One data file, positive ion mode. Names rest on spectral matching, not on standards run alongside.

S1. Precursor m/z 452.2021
309.1468 3
281.1516 2
277.1911 3
263.1399 7 C14H19N2O3+
243.1707 18 C12H23N2O3+
239.1022 2
182.1539 2
182.0814 3
178.0861 3
162.0767 10 C6H12NO4+
156.0772 4
144.1023 100 C7H14NO2+
130.0866 9 C6H12NO2+
116.0712 4 C5H10NO2+
110.0716 3
86.0972 9 C5H12N+
72.0816 11 C4H10N+
70.0659 17 C4H8N+
Annotation: Composition C21H30N3O8+; not identified further. Another ion of the same compound would help confirm this. tR 448 s.

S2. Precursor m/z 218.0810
218.0816 100 C12H12NO3+ precursor
200.0708 3
191.0901 4
190.0865 94 C11H12NO2+ (CO lost)
172.0761 14 C11H10NO+ (CH2O2 lost)
Annotation: Ion C12H12NO3+, likely [M+H]+ of C12H11NO3; structure open. tR 448 s.

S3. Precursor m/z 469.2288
433.0941 4
349.0700 2
269.1301 2
245.1138 100 C10H17N2O5+
230.1589 6
229.1555 7 C11H21N2O3+
227.1030 3
197.1291 8 C10H17N2O2+
173.0927 5 C7H13N2O3+
148.0607 2
116.0712 3
110.0718 3
86.0971 7 C5H12N+
72.0816 2
70.0659 62 C4H8N+
Annotation: Ion C21H33N4O8+, likely [M+H]+ of C21H32N4O8; structure open. Likely class: Polypeptides. tR 448 s.
Structure candidates for C21H32N4O8 [M+H]+, most likely first: CCC(C)C(NC(=O)C1CCC(=O)N1)C(=O)N1CCCC1C(=O)NC(CCC(=O)O)C(=O)O (in silico), p=14% | other, p=86%

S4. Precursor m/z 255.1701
255.1703 8 C13H23N2O3+ precursor
238.1469 8
237.1240 50
213.1239 7 C10H17N2O3+ (C3H6 lost)
209.1650 4
195.1132 39 C10H15N2O2+ (C3H8O lost)
183.1135 7 C9H15N2O2+ (C4H8O lost)
178.1059 3
177.1027 62 C10H13N2O+ (C3H10O2 lost)
177.0345 6
166.1064 4
165.1026 100 C9H13N2O+ (C4H10O2 lost)
159.0922 5 C10H11N2+ (C3H12O3 lost)
151.0868 2
149.1077 6 C9H13N2+
147.0921 35
135.0920 11 C8H11N2+
Annotation: Composition C13H23N2O3+; not identified further. tR 448 s.

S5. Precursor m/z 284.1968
266.1758 19
266.1391 34
243.1516 90
242.1868 24 C12H24N3O2+ (C2H2O lost)
225.1603 25 C12H21N2O2+ (C2H5NO lost)
197.1288 100 C10H17N2O2+ (C4H9NO lost)
189.0551 58
171.1498 16 C9H19N2O+
169.1338 16 C9H17N2O+
144.1023 27 C7H14NO2+
140.0709 22 C7H10NO2+
137.0602 21 C8H9O2+
132.1023 33 C6H14NO2+
96.0450 15 C5H6NO+
86.0972 49 C5H12N+
84.0451 27 C4H6NO+
72.0816 37 C4H10N+
70.0659 26 C4H8N+
Annotation: Composition C14H26N3O3+; not identified further. Another ion of the same compound would help confirm this. tR 449 s.

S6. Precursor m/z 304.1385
304.1424 11 C13H22NO7+ precursor
268.1189 9 C13H18NO5+ (2 H2O lost)
258.1342 100 C12H20NO5+ (CH2O2 lost)
258.0819 10
240.1238 9 C12H18NO4+ (CH2O2 + H2O lost)
230.1394 19 C11H20NO4+ (C2H2O3 lost)
212.1287 33 C11H18NO3+ (C2H4O4 lost)
210.1130 11 C11H16NO3+ (C2H6O4 lost)
194.1180 61 C11H16NO2+
160.0973 33 C7H14NO3+
145.1058 10
144.1023 15 C7H14NO2+
143.0583 8
142.0868 14 C7H12NO2+
132.1023 8 C6H14NO2+
114.0919 30 C6H12NO+
97.0290 22 C5H5O2+
86.0972 10 C5H12N+
Annotation: Composition C13H22NO7+; not identified further. Likely class: Carboxylic acids and derivatives. tR 449 s.

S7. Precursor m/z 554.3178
470.2310 4
358.1979 8 C16H28N3O6+
310.2130 10 C16H28N3O3+
310.1193 3
280.1190 3
245.1133 79 C10H17N2O5+
244.1295 7 C10H18N3O4+
227.1027 2
213.1238 3
211.1446 8 C11H19N2O2+
197.1288 100 C10H17N2O2+
183.1496 4 C10H19N2O+
169.1340 38 C9H17N2O+
116.0713 3
110.0721 2
86.0972 8 C5H12N+
72.0815 5 C4H10N+
70.0659 40 C4H8N+
Annotation: Ion C26H44N5O8+, likely [M+H]+ of C26H43N5O8; structure open. tR 449 s.

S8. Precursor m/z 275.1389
275.1413 32 C15H19N2O3+ precursor
258.1136 5 C15H16NO3+ (NH3 lost)
257.1298 3
257.0963 2
230.0817 4
178.0869 3
158.1179 11
132.1022 6 C6H14NO2+
132.0813 4
130.0867 18 C6H12NO2+
128.1075 4
116.0712 2
86.0971 13 C5H12N+
84.0815 3
84.0452 2
82.0658 5 C5H8N+
74.0608 5 C3H8NO+
70.0659 100 C4H8N+
Annotation: Composition C15H19N2O3+; not identified further. tR 449 s.

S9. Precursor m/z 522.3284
486.2243 7
438.2048 8
343.1666 9
326.2101 3
325.1566 3
310.2142 5 C16H28N3O3+
295.1450 5
263.1396 4
232.1191 9 C10H18NO5+
213.1240 100 C10H17N2O3+
211.1445 7 C11H19N2O2+
197.1289 31 C10H17N2O2+
183.1503 4
169.1340 13 C9H17N2O+
116.0712 10 C5H10NO2+
86.0972 9 C5H12N+
72.0817 3
70.0659 39 C4H8N+
Annotation: Ion C26H44N5O6+, likely [M+H]+ of C26H43N5O6; structure open. Likely class: Polypeptides. tR 449 s.

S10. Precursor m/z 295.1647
295.1678 42 C15H23N2O4+ precursor
278.1390 21 C15H20NO4+ (NH3 lost)
253.1316 5
249.1592 4
208.1189 3
208.0610 100 C10H10NO4+ (C5H13N lost)
207.0634 9
182.0817 4 C9H12NO3+
167.0707 6 C9H11O3+
164.0708 4
149.0601 4 C9H9O2+
136.0762 65 C8H10NO+
130.0504 39 C5H8NO3+
125.0603 15 C7H9O2+
110.0605 5 C6H8NO+
86.0972 8 C5H12N+
84.0452 10 C4H6NO+
70.0660 4 C4H8N+
Annotation: Ion C15H23N2O4+, likely [M+H]+ of C15H22N2O4; structure open. Likely class: Carboxylic acids and derivatives. tR 449 s.

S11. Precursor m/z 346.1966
328.1219 3
215.1035 11 C9H15N2O4+
201.1239 5 C9H17N2O3+
189.1242 4 C8H17N2O3+
188.1286 3
187.1083 70 C8H15N2O3+
169.0977 3
144.1024 3
143.1189 2
141.1025 3
137.0435 3
136.0398 5 C7H6NO2+
132.1023 7 C6H14NO2+
130.0867 100 C6H12NO2+
86.0972 15 C5H12N+
84.0816 6 C5H10N+
72.0816 24 C4H10N+
70.0660 6 C4H8N+
Annotation: Ion C15H28N3O6+, likely [M+H]+ of C15H27N3O6; structure open. tR 449 s.

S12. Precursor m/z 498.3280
312.2283 32
269.1505 36 C13H21N2O4+
251.1395 29 C13H19N2O3+
249.1238 30 C13H17N2O3+
230.1390 12 C11H20NO4+
221.1292 64 C12H17N2O2+
213.1603 100 C11H21N2O2+
188.0919 15 C8H14NO4+
187.1080 30 C8H15N2O3+
185.1653 45 C10H21N2O+
171.1137 16 C8H15N2O2+
156.0774 12 C6H10N3O2+
143.1183 15 C7H15N2O+
116.0712 66 C5H10NO2+
110.0720 12 C5H8N3+
86.0972 38 C5H12N+
72.0816 35 C4H10N+
70.0660 48 C4H8N+
Annotation: Ion C24H44N5O6+, likely [M+H]+ of C24H43N5O6; structure open. Likely class: Polypeptides. tR 449 s.

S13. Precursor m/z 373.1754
373.1793 100 C20H25N2O5+ precursor
355.1902 5
279.1717 4
232.1341 3 C14H18NO2+
208.0608 8 C10H10NO4+
182.0816 25 C9H12NO3+
165.0550 10 C9H9O3+
162.0552 12 C9H8NO2+
136.0760 18 C8H10NO+
132.1022 3
102.0556 3 C4H8NO2+
97.0655 4 C6H9O+
96.0450 75 C5H6NO+
86.0971 8 C5H12N+
84.0451 6 C4H6NO+
72.0816 2
70.0659 9 C4H8N+
69.0706 6 C5H9+
Annotation: Formula C20H24N2O5 ([M+H]+), rings plus double bonds: 10. No structure assigned. tR 450 s.

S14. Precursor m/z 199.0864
199.0871 100 C12H11N2O+ precursor
182.0800 2
181.0966 3
181.0764 65 C12H9N2+ (H2O lost)
176.0135 2
158.0033 10
154.0865 3
153.1027 2
151.0869 2
125.0030 5
113.0603 2
106.9925 9
86.0971 6
Annotation: Ion C12H11N2O+, likely [M+H]+ of C12H10N2O; structure open. tR 450 s.
Structure candidates for C12H10N2O [M+H]+, most likely first: OCc1nccc2c1[nH]c1ccccc12, p=7% | 9H-pyrido[3,4-b]indol-3-ylmethanol, OCc1cc2c(cn1)[nH]c1ccccc12, p=5% | 4-Nitrosodiphenylamine, O=Nc1ccc(Nc2ccccc2)cc1, p=3% | other, p=85%

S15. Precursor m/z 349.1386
349.1396 66 C17H21N2O6+ precursor
331.1298 100 C17H19N2O5+ (H2O lost)
313.1201 12 C17H17N2O4+ (2 H2O lost)
303.1358 12 C16H19N2O4+ (CH2O2 lost)
301.1188 12 C16H17N2O4+ (CH4O2 lost)
285.1237 21 C16H17N2O3+ (CH2O2 + H2O lost)
271.1085 15 C15H15N2O3+ (C2H6O3 lost)
259.1093 12 C14H15N2O3+ (C3H6O3 lost)
254.0818 51 C15H12NO3+ (C2H9NO3 lost)
235.1089 15 C12H15N2O3+
230.1194 12 C14H16NO2+
217.0975 21 C12H13N2O2+
148.0758 17 C9H10NO+
120.0809 17 C8H10N+
97.0290 42 C5H5O2+
86.0972 17 C5H12N+
84.0450 14 C4H6NO+
70.0659 54 C4H8N+
Annotation: Composition C17H21N2O6+; not identified further. tR 451 s.

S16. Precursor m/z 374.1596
374.1612 100 C20H24NO6+ precursor
356.1508 12 C20H22NO5+ (H2O lost)
262.1079 10 C14H16NO4+
233.1048 2 C13H15NO3+•
227.0949 3 C14H13NO2+•
215.1398 2
215.0946 4 C13H13NO2+•
214.0866 2 C13H12NO2+
183.0853 2
182.0816 5 C9H12NO3+
136.0760 2 C8H10NO+
116.0712 6 C5H10NO2+
97.0483 3
96.0451 10 C5H6NO+
86.0972 5 C5H12N+
84.0452 2 C4H6NO+
72.0815 5 C4H10N+
70.0659 11 C4H8N+
Annotation: Composition C20H24NO6+; not identified further. tR 451 s.

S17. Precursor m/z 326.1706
308.1514 12
281.1501 12 C14H21N2O4+ (CH3NO lost)
280.1655 9
237.1611 6 C13H21N2O2+ (C2H3NO3 lost)
229.1561 6 C11H21N2O3+ (C4H3NO2 lost)
213.1242 7 C10H17N2O3+
211.1448 20 C11H19N2O2+
209.0927 15 C10H13N2O3+
183.1498 100 C10H19N2O+
168.0661 26 C8H10NO3+
152.0348 18 C7H6NO3+
116.0712 26 C5H10NO2+
111.0921 6 C6H11N2+
104.1077 6 C5H14NO+
86.0972 28 C5H12N+
84.0451 6 C4H6NO+
72.0816 8 C4H10N+
70.0660 91 C4H8N+
Annotation: Ion C15H24N3O5+, likely [M+H]+ of C15H23N3O5; structure open. tR 451 s.

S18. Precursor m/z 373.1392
356.1506 16
355.1924 8
279.1712 9
262.1078 15 C14H16NO4+
215.0947 6
208.0612 12 C10H10NO4+
182.0818 33 C9H12NO3+
165.0550 15 C9H9O3+
162.0554 17 C9H8NO2+
136.0762 24 C8H10NO+
131.0495 5 C9H7O+
102.0557 8 C4H8NO2+
97.0655 7 C6H9O+
96.0451 100 C5H6NO+
86.0972 11 C5H12N+
84.0452 15 C4H6NO+
70.0659 15 C4H8N+
69.0707 9 C5H9+
Annotation: Ion formula probably C19H21N2O6+. tR 452 s.

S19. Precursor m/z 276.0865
276.0876 100 C14H14NO5+ precursor
259.1131 4
258.1127 5
258.0768 13 C14H12NO4+ (H2O lost)
231.1140 4
230.1389 9
230.0820 48 C13H12NO3+ (CH2O2 lost)
216.0663 12 C12H10NO3+ (C2H4O2 lost)
212.0709 3 C13H10NO2+ (CH2O2 + H2O lost)
188.0711 5 C11H10NO2+ (C3H4O3 lost)
152.0713 6 C8H10NO2+
120.0813 6 C8H10N+
88.0400 3 C3H6NO2+
86.0972 5
84.0452 4 C4H6NO+
72.0816 3
71.0691 3
70.0659 10 C4H8N+
Annotation: Composition C14H14NO5+; not identified further. tR 453 s.

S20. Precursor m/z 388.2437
370.1468 6
313.1563 2
310.1281 2
243.1710 21 C12H23N2O3+
231.1715 4 C11H23N2O3+
206.0815 2
167.0706 2
130.0867 100 C6H12NO2+
86.0972 28 C5H12N+
84.0815 3
72.0816 3
70.0659 6 C4H8N+
Annotation: Ion C18H34N3O6+, likely [M+H]+ of C18H33N3O6; structure open. tR 453 s.

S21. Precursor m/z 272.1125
254.1026 100 C12H16NO5+ (H2O lost)
244.0979 18
226.1087 29 C11H16NO4+ (CH2O2 lost)
226.0868 31
212.0910 9
208.0976 18 C11H14NO3+ (CH2O2 + H2O lost)
198.1131 21 C10H16NO3+ (C2H2O3 lost)
198.0401 52 C8H8NO5+ (C4H10O lost)
170.1181 44 C9H16NO2+
163.0757 16 C10H11O2+
162.0919 47 C10H12NO+
154.1230 11 C9H16NO+
115.0395 19 C5H7O3+
111.0446 43 C6H7O2+
97.0290 22 C5H5O2+
86.0972 9 C5H12N+
81.0343 23 C5H5O+
70.0658 9 C4H8N+
Annotation: Ion C12H18NO6+, likely [M+H]+ of C12H17NO6; structure open. tR 453 s.

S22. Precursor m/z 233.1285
233.1290 100 C13H17N2O2+ precursor
216.1028 13 C13H14NO2+ (NH3 lost)
215.1181 4 C13H15N2O+ (H2O lost)
215.0818 9
205.1329 1
188.0713 1 C11H10NO2+ (C2H7N lost)
187.1229 1 C12H15N2+ (CH2O2 lost)
187.0871 2 C11H11N2O+ (C2H6O lost)
173.0726 2 C10H9N2O+ (C3H8O lost)
163.1235 2 C10H15N2+ (C3H2O2 lost)
132.1022 2
121.0287 2 C7H5O2+
111.0446 1 C6H7O2+
86.0973 3 C5H12N+
84.0449 1 C4H6NO+
81.0342 3 C5H5O+
74.0608 5 C3H8NO+
70.0658 2 C4H8N+
Annotation: Composition C13H17N2O2+; not identified further. tR 453 s.

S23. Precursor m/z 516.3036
498.2038 10
302.1724 27 C13H24N3O5+
284.1613 100 C13H22N3O4+
215.1400 64 C10H19N2O3+
215.1054 11 C12H13N3O+•
187.1447 83 C9H19N2O2+
187.1088 17 C8H15N2O3+
185.1657 8 C10H21N2O+
159.1127 12 C7H15N2O2+
120.0812 9 C8H10N+
116.0712 61 C5H10NO2+
110.0718 14 C5H8N3+
86.0972 50 C5H12N+
84.0451 10 C4H6NO+
81.0341 7 C5H5O+
74.0607 13 C3H8NO+
72.0816 25 C4H10N+
70.0660 55 C4H8N+
Annotation: Ion C23H42N5O8+, likely [M+H]+ of C23H41N5O8; structure open. tR 453 s.

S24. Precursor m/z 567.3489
513.1302 12
483.1200 12
435.1006 10
429.1101 14
411.0989 20
409.0923 8
393.0886 19
381.0885 15
357.2154 8 C16H29N4O5+
351.0765 8
244.1300 100 C10H18N3O4+
214.1280 8
213.1240 16 C10H17N2O3+
211.1448 56 C11H19N2O2+
183.1498 34 C10H19N2O+
147.0769 21 C5H11N2O3+
86.0971 14 C5H12N+
70.0660 49 C4H8N+
Annotation: Ion C27H47N6O7+, likely [M+H]+ of C27H46N6O7; structure open. Likely class: Polypeptides. tR 454 s.

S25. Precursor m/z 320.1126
320.1129 51 C16H18NO6+ precursor
302.1465 7
302.1006 11
274.1068 42
260.0919 7 C14H14NO4+ (C2H4O2 lost)
231.1133 12
230.0820 80 C13H12NO3+ (C3H6O3 lost)
209.1284 8
202.0867 100 C12H12NO2+
201.0790 6
190.0535 6
186.0919 57 C12H12NO+
184.0762 22 C12H10NO+
126.0921 11 C7H12NO+
124.0397 18 C6H6NO2+
98.0606 10 C5H8NO+
86.0971 9 C5H12N+
70.0659 14 C4H8N+
Annotation: Ion formula probably C16H18NO6+. tR 454 s.

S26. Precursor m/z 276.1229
276.1244 96 C15H18NO4+ precursor
259.1112 9
258.1125 15
258.0766 26
231.1130 6
230.1392 21
230.0819 100 C13H12NO3+ (C2H6O lost)
216.0663 23 C12H10NO3+ (C3H8O lost)
212.0717 7 C13H10NO2+ (C2H8O2 lost)
188.0710 12 C11H10NO2+ (C4H8O2 lost)
165.1024 6
152.0708 12 C8H10NO2+
142.0872 5 C7H12NO2+
120.0814 7 C8H10N+
88.0401 7 C3H6NO2+
86.0972 13 C5H12N+
84.0452 7 C4H6NO+
70.0659 14 C4H8N+
Annotation: Composition C15H18NO4+; not identified further. tR 454 s.

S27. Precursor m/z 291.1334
291.1347 100 C15H19N2O4+ precursor
274.1443 21
273.1246 15 C15H17N2O3+ (H2O lost)
273.0918 6
246.1131 8 C14H16NO3+ (CH3NO lost)
245.1260 8
202.0871 11 C12H12NO2+ (C3H7NO2 lost)
180.1024 31 C10H14NO2+
178.0868 11 C10H12NO2+
177.0548 5 C10H9O3+
150.0916 11 C9H12NO+
142.0500 6 C6H8NO3+
132.1022 8 C6H14NO2+
132.0659 7 C5H10NO3+
98.0971 23 C6H12N+
86.0972 16 C5H12N+
81.0342 6 C5H5O+
70.0659 7 C4H8N+
Annotation: Composition C15H19N2O4+; not identified further. tR 454 s.

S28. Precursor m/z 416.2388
398.1783 6
285.1461 12 C13H21N2O5+
281.1500 4
273.1603 15 C16H21N2O2+
257.1501 100 C12H21N2O4+
239.1399 22 C12H19N2O3+
231.1705 4
201.1236 4 C9H17N2O3+
196.0970 4 C10H14NO3+
186.0764 10 C8H12NO4+
158.0816 25 C7H12NO3+
116.0710 14 C5H10NO2+
110.0716 4
86.0972 20 C5H12N+
84.0451 5 C4H6NO+
73.0848 5
72.0816 40 C4H10N+
70.0659 19 C4H8N+
Annotation: Ion C19H34N3O7+, likely [M+H]+ of C19H33N3O7; structure open. tR 455 s.

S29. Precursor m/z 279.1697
279.1720 13 C15H23N2O3+ precursor
261.1247 5
233.1662 3 C14H21N2O+ (CH2O2 lost)
233.0943 2
223.0723 3
182.0800 2
147.0445 5
132.1025 5 C6H14NO2+
121.0848 3
120.0812 100 C8H10N+
86.0972 9 C5H12N+
70.0659 9 C4H8N+
Annotation: Neutral formula C15H22N2O3 ([M+H]+); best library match H-Phe-Leu-OH, SMILES C(C(C)C)C(NC(=O)C(N)Cc1ccccc1)C(=O)O. Could also be Phenylalanylisoleucine (CCC(C)C(NC(=O)C(N)Cc1ccccc1)C(=O)O). Belongs to Carboxylic acids and derivatives. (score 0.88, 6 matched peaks). tR 455 s.

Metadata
Source given for the study: cereal vinegar sediment (food)
MS platform: Q Exactive HF-X
Preparation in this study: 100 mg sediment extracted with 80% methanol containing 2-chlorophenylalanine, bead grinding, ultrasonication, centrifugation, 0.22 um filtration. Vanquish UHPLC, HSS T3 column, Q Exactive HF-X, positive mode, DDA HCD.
Material: cereal vinegar sediment
Extract: 80% methanol
Method: positive mode, HSS T3, Q Exactive HF-X
Study: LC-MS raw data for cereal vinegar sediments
Keywords: cereal vinegar sediment, LC-MS
